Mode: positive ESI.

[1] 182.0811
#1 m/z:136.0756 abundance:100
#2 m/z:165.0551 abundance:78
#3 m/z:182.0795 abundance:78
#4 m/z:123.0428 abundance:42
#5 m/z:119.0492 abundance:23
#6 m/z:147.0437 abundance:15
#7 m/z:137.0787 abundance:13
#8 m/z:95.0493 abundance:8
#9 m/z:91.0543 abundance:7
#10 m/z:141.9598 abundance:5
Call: Putatively Tyrosine (C9H11NO3, [M+H]+): NC(Cc1ccc(O)cc1)C(=O)O Isomers are not excluded. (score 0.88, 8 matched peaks). tR 18 s.
Assigned peaks: m/z 182.0795 precursor | m/z 147.0437 C9H7O2+ | m/z 136.0756 C8H10NO+ | m/z 123.0428 C7H7O2+ | m/z 119.0492 C8H7O+ | m/z 95.0493 C6H7O+ | m/z 91.0543 C7H7+

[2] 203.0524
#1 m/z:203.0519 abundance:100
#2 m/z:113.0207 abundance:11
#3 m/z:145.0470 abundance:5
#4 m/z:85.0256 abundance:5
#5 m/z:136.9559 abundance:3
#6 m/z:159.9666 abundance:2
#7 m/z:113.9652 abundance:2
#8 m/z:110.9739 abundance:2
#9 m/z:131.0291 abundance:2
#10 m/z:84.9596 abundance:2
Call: Ion formula C6H12NaO6+; adduct and structure open. tR 19 s.
Assigned peaks: m/z 203.0519 precursor | m/z 145.0470 C4H10NaO4+ | m/z 113.0207 C3H6NaO3+ | m/z 85.0256 C2H6NaO2+

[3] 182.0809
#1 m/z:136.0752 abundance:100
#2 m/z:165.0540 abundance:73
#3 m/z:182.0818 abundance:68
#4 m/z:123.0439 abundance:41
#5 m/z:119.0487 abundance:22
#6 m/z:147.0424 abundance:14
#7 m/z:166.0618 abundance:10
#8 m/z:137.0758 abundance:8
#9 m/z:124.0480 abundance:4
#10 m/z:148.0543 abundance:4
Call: Putatively Tyrosine (C9H11NO3, [M+H]+): NC(Cc1ccc(O)cc1)C(=O)O. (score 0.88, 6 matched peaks). tR 19 s.
Assigned peaks: m/z 182.0818 precursor | m/z 165.0540 C9H9O3+ | m/z 136.0752 C8H10NO+ | m/z 123.0439 C7H7O2+ | m/z 119.0487 C8H7O+

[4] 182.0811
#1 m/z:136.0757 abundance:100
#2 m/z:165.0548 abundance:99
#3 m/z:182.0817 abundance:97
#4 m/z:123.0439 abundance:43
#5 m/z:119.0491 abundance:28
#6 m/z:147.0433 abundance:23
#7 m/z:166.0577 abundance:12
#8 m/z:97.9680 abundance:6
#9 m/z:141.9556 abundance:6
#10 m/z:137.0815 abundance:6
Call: C9H11NO3, seen as [M+H]+. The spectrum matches Tyrosine, c1cc(O)ccc1CC(N)C(=O)O (MSI level 2). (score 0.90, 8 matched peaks). tR 20 s.
Assigned peaks: m/z 182.0817 precursor | m/z 165.0548 C9H9O3+ | m/z 147.0433 C9H7O2+ | m/z 136.0757 C8H10NO+ | m/z 123.0439 C7H7O2+ | m/z 119.0491 C8H7O+

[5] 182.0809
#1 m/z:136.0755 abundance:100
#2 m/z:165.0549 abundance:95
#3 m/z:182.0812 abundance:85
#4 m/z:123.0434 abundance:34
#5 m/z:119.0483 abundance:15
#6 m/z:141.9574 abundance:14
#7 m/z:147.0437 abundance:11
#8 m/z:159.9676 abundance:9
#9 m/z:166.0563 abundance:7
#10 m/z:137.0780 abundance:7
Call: Tyrosine, C9H11NO3, [M+H]+, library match (level 2). SMILES NC(Cc1ccc(O)cc1)C(=O)O. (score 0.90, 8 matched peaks). tR 31 s.
Assigned peaks: m/z 182.0812 precursor | m/z 165.0549 C9H9O3+ | m/z 147.0437 C9H7O2+ | m/z 136.0755 C8H10NO+ | m/z 123.0434 C7H7O2+ | m/z 119.0483 C8H7O+

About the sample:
Organism: Homo sapiens
Acquired on: maXis 4G
Preparation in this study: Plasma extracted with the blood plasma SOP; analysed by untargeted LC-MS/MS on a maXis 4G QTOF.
Material: blood plasma
Clinical group: liver cirrhosis
Project: Nobel twin study blood plasma
Tags: blood, serum, twins, NAFLD, Cirrhosis
MassIVE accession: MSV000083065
